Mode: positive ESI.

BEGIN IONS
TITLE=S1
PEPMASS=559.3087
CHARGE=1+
140.071 8 C7H10NO2+
155.082 10 C7H11N2O2+
169.097 7 C8H13N2O2+
173.092 100 C7H13N2O3+
187.108 77 C8H15N2O3+
201.123 28 C9H17N2O3+
359.193 15 C15H27N4O6+
373.208 31 C16H29N4O6+
387.224 22 C17H31N4O6+
559.310 28 C24H43N6O9+ precursor
END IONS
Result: Ion C24H43N6O9+, likely [M+H]+ of C24H42N6O9; structure open. Estimated probability 0.99. It comes off at 143 s.
Chance of each structure for C24H42N6O9 [M+H]+: Desferrioxamine X2, O=C1CCC(=O)N(O)CCCCNC(=O)CCC(=O)N(O)CCCCNC(=O)CCC(=O)N(O)CCCCN1: 0.10; not listed: 0.90

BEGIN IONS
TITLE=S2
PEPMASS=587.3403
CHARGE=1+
154.086 8 C8H12NO2+
183.113 7 C9H15N2O2+
187.108 73 C8H15N2O3+
201.123 100 C9H17N2O3+
269.113 8 C12H17N2O5+
283.129 11 C13H19N2O5+
387.224 70 C17H31N4O6+
388.227 9
401.239 19 C18H33N4O6+
587.340 7 C26H47N6O9+ precursor
END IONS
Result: desmethylenylnocardamine, C26H46N6O9, [M+H]+, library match (level 2). SMILES O=C1CCC(=O)N(O)CCCCCNC(=O)CCC(=O)N(O)CCCCNC(=O)CCC(=O)N(O)CCCCCN1. (Macrolactams). It comes off at 145 s.

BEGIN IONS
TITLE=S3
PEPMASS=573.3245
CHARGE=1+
154.086 7 C8H12NO2+
169.097 9 C8H13N2O2+
187.108 100 C8H15N2O3+
188.111 13
201.123 28 C9H17N2O3+
269.113 8 C12H17N2O5+
373.208 17 C16H29N4O6+
387.224 38 C17H31N4O6+
388.227 13
573.324 22 C25H45N6O9+ precursor
END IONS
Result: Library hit: 1,11,21-trihydroxy-1,6,11,16,21,26-hexazacyclohentriacontane-2,5,12,15,22,25-hexone; C25H44N6O9; [M+H]+; ON1CCCCNC(=O)CCC(=O)N(O)CCCCCNC(=O)CCC(=O)N(O)CCCCNC(=O)CCC1=O. It comes off at 150 s.

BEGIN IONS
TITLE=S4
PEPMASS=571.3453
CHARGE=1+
168.102 18 C9H14NO2+
185.128 16 C9H17N2O2+
187.108 76 C8H15N2O3+
201.123 17 C9H17N2O3+
267.134 45 C13H19N2O4+
285.144 15 C13H21N2O5+
371.229 12 C17H31N4O5+
385.245 100 C18H33N4O5+
386.248 14
571.345 81 C26H47N6O8+ precursor
END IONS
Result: Ion C26H47N6O8+, likely [M+H]+ of C26H46N6O8; structure open. Likely class: Macrolactams. Estimated probability 0.99. It comes off at 151 s.

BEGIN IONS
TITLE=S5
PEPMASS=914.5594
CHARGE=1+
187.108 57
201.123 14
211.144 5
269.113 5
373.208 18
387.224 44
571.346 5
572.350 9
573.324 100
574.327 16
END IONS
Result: No annotation. It comes off at 151 s.

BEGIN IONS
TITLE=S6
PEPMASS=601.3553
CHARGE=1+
100.039 5 C4H6NO2+
154.086 5 C8H12NO2+
165.102 6 C9H13N2O+
183.113 6 C9H15N2O2+
201.123 100 C9H17N2O3+
202.127 6
283.129 11 C13H19N2O5+
401.239 58 C18H33N4O6+
402.243 8
601.356 4 C27H49N6O9+ precursor
END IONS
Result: Putatively deferrioxamine E (C27H48N6O9, [M+H]+): O=C1CCC(=O)N(O)CCCCCNC(=O)CCC(=O)N(O)CCCCCNC(=O)CCC(=O)N(O)CCCCCN1. Class: Phenylpropanoids and polyketides > Macrolactams. It comes off at 153 s.

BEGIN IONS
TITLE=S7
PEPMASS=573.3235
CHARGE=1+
155.082 9 C7H11N2O2+
173.092 100 C7H13N2O3+
183.113 8 C9H15N2O2+
187.108 34 C8H15N2O3+
201.123 61 C9H17N2O3+
283.129 8 C13H19N2O5+
373.208 36 C16H29N4O6+
387.224 15 C17H31N4O6+
401.240 25 C18H33N4O6+
573.323 33 C25H45N6O9+ precursor
END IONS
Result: Ion C25H45N6O9+, likely [M+H]+ of C25H44N6O9; structure open. Likely class: Macrolactams. Estimated probability 0.99. It comes off at 156 s.
Chance of each structure for C25H44N6O9 [M+H]+: O=C1CCC(=O)N(O)CCCCCNC(=O)CCC(=O)N(O)CCCCNC(=O)CCC(=O)N(O)CCCCN1: 0.18; O=C1CCC(=O)N(O)CCCCCNC(=O)CCC(=O)N(O)CCCNC(=O)CCC(=O)N(O)CCCCCN1 (in silico): 0.07; not listed: 0.75

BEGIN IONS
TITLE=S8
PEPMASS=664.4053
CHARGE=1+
169.134 11 C9H17N2O+
197.129 15 C10H17N2O2+
213.123 100 C10H17N2O3+
254.150 20 C12H20N3O3+
308.197 10 C16H26N3O3+
325.223 32 C16H29N4O3+
353.218 50 C17H29N4O4+
407.265 18
424.292 38
452.287 27 C22H38N5O5+
END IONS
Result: Ion C32H54N7O8+, likely [M+H]+ of C32H53N7O8; structure open. Likely class: Polypeptides. Estimated probability 0.97. It comes off at 157 s.

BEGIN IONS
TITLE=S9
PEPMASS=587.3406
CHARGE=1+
154.086 8 C8H12NO2+
184.097 7 C9H14NO3+
187.108 61 C8H15N2O3+
201.123 100 C9H17N2O3+
269.113 6 C12H17N2O5+
283.129 15 C13H19N2O5+
387.224 50 C17H31N4O6+
388.227 7
401.240 33 C18H33N4O6+
587.339 6 C26H47N6O9+ precursor
END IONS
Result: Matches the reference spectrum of desmethylenylnocardamine. Formula C26H46N6O9, ion [M+H]+, structure O=C1CCC(=O)N(O)CCCCCNC(=O)CCC(=O)N(O)CCCCNC(=O)CCC(=O)N(O)CCCCCN1. It comes off at 158 s.

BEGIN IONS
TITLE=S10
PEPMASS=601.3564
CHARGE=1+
100.039 4 C4H6NO2+
154.086 6 C8H12NO2+
165.102 6 C9H13N2O+
183.113 6 C9H15N2O2+
201.123 100 C9H17N2O3+
202.127 6
283.129 12 C13H19N2O5+
401.239 60 C18H33N4O6+
402.243 8
601.356 5 C27H49N6O9+ precursor
END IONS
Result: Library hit: deferrioxamine E; C27H48N6O9; [M+H]+; C1CC(=O)NCCCCCN(O)C(=O)CCC(=O)NCCCCCN(O)C(=O)CCC(=O)NCCCCCN(O)C1=O. It comes off at 158 s.

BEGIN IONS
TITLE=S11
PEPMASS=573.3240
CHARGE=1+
154.086 8 C8H12NO2+
169.097 8 C8H13N2O2+
173.092 51 C7H13N2O3+
187.108 100 C8H15N2O3+
201.123 59 C9H17N2O3+
269.113 9 C12H17N2O5+
373.208 35 C16H29N4O6+
387.224 45 C17H31N4O6+
401.240 14 C18H33N4O6+
573.324 33 C25H45N6O9+ precursor
END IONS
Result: Ion C25H45N6O9+, likely [M+H]+ of C25H44N6O9; structure open. Likely class: Macrolactams. Estimated probability 0.95. It comes off at 161 s.
Chance of each structure for C25H44N6O9 [M+H]+: O=C1CCC(=O)N(O)CCCCCNC(=O)CCC(=O)N(O)CCCCNC(=O)CCC(=O)N(O)CCCCN1: 0.18; O=C1CCC(=O)N(O)CCCCCNC(=O)CCC(=O)N(O)CCCNC(=O)CCC(=O)N(O)CCCCCN1 (in silico): 0.07; not listed: 0.75

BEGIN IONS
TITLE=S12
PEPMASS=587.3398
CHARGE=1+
183.113 14 C9H15N2O2+
187.108 94 C8H15N2O3+
201.123 100 C9H17N2O3+
202.127 16
283.129 14 C13H19N2O5+
387.224 62 C17H31N4O6+
388.227 25
401.239 36 C18H33N4O6+
402.242 15
587.340 33 C26H47N6O9+ precursor
END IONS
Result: Level 2: desmethylenylnocardamine | C26H46N6O9 | [M+H]+ | N1(O)CCCCCNC(=O)CCC(=O)N(O)CCCCNC(=O)CCC(=O)N(O)CCCCCNC(=O)CCC1=O. It comes off at 162 s.

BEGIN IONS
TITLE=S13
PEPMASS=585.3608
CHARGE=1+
168.102 18 C9H14NO2+
183.113 14 C9H15N2O2+
185.128 14 C9H17N2O2+
201.123 32 C9H17N2O3+
267.134 44 C13H19N2O4+
285.145 15 C13H21N2O5+
367.234 7 C18H31N4O4+
385.245 100 C18H33N4O5+
386.248 12
585.361 75 C27H49N6O8+ precursor
END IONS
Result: dehydroxynocardamine, C27H48N6O8, [M+H]+, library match (level 2). SMILES O=C1CCC(=O)NCCCCCN(O)C(=O)CCC(=O)NCCCCCN(O)C(=O)CCC(=O)NCCCCCN1. It comes off at 166 s.

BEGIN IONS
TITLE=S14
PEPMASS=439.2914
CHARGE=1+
126.055 7 C6H8NO2+
183.149 54 C10H19N2O+
184.153 4
211.144 47 C11H19N2O2+
212.148 4
229.155 43 C11H21N2O3+
230.158 3
326.208 100 C16H28N3O4+
327.211 11
439.292 7 C22H39N4O5+ precursor
END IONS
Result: Ion C22H39N4O5+, likely [M+H]+ of C22H38N4O5; structure open. Likely class: Polypeptides. Estimated probability 1.00. It comes off at 166 s.
Chance of each structure for C22H38N4O5 [M+H]+: CC(C)CC(N)C(=O)N1CCCC1C(=O)N1CCCC1C(=O)NC(CC(C)C)C(=O)O: 0.09; CCC(C)C(N)C(=O)N1CCCC1C(=O)N1CCCC1C(=O)NC(CC(C)C)C(=O)O (in silico): 0.07; CCC(C)C(NC(=O)C1CCCN1C(=O)C1CCCN1C(=O)C(N)CC(C)C)C(=O)O (in silico): 0.04; CCC(C)C(N)C(=O)N1CCCC1C(=O)N1CCCC1C(=O)NC(C(=O)O)C(C)CC (in silico): 0.04; not listed: 0.76

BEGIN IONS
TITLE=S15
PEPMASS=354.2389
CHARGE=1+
116.071 7 C5H10NO2+
167.154 100 C10H19N2+
168.158 7
195.149 85 C11H19N2O+
211.144 7 C11H19N2O2+
223.144 85 C12H19N2O2+
224.148 8
254.223 9 C14H28N3O+
257.186 22 C13H25N2O3+
354.239 43 C18H32N3O4+ precursor
END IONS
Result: Ion C18H32N3O4+, likely [M+H]+ of C18H31N3O4; structure open. Likely class: Carboxylic acids and derivatives. Estimated probability 0.92. It comes off at 168 s.

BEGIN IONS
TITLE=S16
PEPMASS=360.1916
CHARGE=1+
116.071 12 C5H10NO2+
120.081 9 C8H10N+
132.102 39 C6H14NO2+
183.113 18 C9H15N2O2+
201.123 100 C9H17N2O3+
213.123 8 C10H17N2O3+
217.134 88 C13H17N2O+
229.118 12 C10H17N2O4+
245.129 35 C14H17N2O2+
263.139 10 C14H19N2O3+
END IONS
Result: Ion C19H26N3O4+, likely [M+H]+ of C19H25N3O4; structure open. Likely class: Polypeptides. Estimated probability 0.96. It comes off at 168 s.
Chance of each structure for C19H25N3O4 [M+H]+: Pro-Phe-Pro, O=C(NC(Cc1ccccc1)C(=O)N1CCCC1C(=O)O)C1CCCN1: 0.46; Phe-Pro-Pro, NC(Cc1ccccc1)C(=O)N1CCCC1C(=O)N1CCCC1C(=O)O: 0.19; not listed: 0.35

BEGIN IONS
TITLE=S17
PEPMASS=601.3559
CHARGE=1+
154.086 5 C8H12NO2+
165.102 6 C9H13N2O+
166.086 5 C9H12NO2+
183.113 6 C9H15N2O2+
184.097 11 C9H14NO3+
201.123 100 C9H17N2O3+
202.127 5
283.129 15 C13H19N2O5+
401.240 57 C18H33N4O6+
402.243 8
END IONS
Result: deferrioxamine E, C27H48N6O9, [M+H]+, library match (level 2). SMILES O=C1CCC(=O)N(O)CCCCCNC(=O)CCC(=O)N(O)CCCCCNC(=O)CCC(=O)N(O)CCCCCN1. It comes off at 169 s.

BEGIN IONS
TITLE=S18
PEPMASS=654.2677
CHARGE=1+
110.071 4 C5H8N3+
201.123 4 C9H17N2O3+
255.170 7 C13H23N2O3+
269.186 4 C14H25N2O3+
537.225 13
554.252 3
591.232 4 C30H33N5O8+•
619.231 5 C31H32FN6O7+
636.257 10 C31H35FN7O7+
654.268 100 C31H37FN7O8+ precursor
END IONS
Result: The ion is best explained as C31H37FN7O8+. It comes off at 170 s.

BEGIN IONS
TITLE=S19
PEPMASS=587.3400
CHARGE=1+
166.086 26 C9H12NO2+
187.108 88 C8H15N2O3+
197.128 20
201.123 100 C9H17N2O3+
202.127 17
263.139 25
387.224 64 C17H31N4O6+
388.227 25
401.239 36 C18H33N4O6+
587.339 33 C26H47N6O9+ precursor
END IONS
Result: C26H46N6O9, [M+H]+: desmethylenylnocardamine or an isomer (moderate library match). C1CCCN(O)C(=O)CCC(=O)NCCCCCN(O)C(=O)CCC(=O)NCCCCCN(O)C(=O)CCC(=O)N1. It comes off at 170 s.

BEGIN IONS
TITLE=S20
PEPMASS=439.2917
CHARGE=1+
126.055 7 C6H8NO2+
183.149 58 C10H19N2O+
184.153 3
211.144 55 C11H19N2O2+
212.148 4
229.155 48 C11H21N2O3+
230.158 4
326.208 100 C16H28N3O4+
327.211 13
439.291 6 C22H39N4O5+ precursor
END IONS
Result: Ion C22H39N4O5+, likely [M+H]+ of C22H38N4O5; structure open. Likely class: Polypeptides. Estimated probability 1.00. It comes off at 172 s.
Chance of each structure for C22H38N4O5 [M+H]+: CC(C)CC(N)C(=O)N1CCCC1C(=O)N1CCCC1C(=O)NC(CC(C)C)C(=O)O: 0.09; CCC(C)C(N)C(=O)N1CCCC1C(=O)N1CCCC1C(=O)NC(CC(C)C)C(=O)O (in silico): 0.07; CCC(C)C(NC(=O)C1CCCN1C(=O)C1CCCN1C(=O)C(N)CC(C)C)C(=O)O (in silico): 0.04; CCC(C)C(N)C(=O)N1CCCC1C(=O)N1CCCC1C(=O)NC(C(=O)O)C(C)CC (in silico): 0.04; not listed: 0.76

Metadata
Source: Streptomyces sp. CF124
MS platform: Q Exactive
Study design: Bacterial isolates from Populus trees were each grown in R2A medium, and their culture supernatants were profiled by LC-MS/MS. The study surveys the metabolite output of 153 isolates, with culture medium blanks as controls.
Sample: medium: R2A; material: culture supernatant; extract: methanol-water (1:1); strain: Streptomyces sp. CF124; method: C18 reverse phase, positive mode, Q Exactive
Project: Populus trees 153 microbial isolates
Keywords: Populus tree, Plant-microbiome
Repository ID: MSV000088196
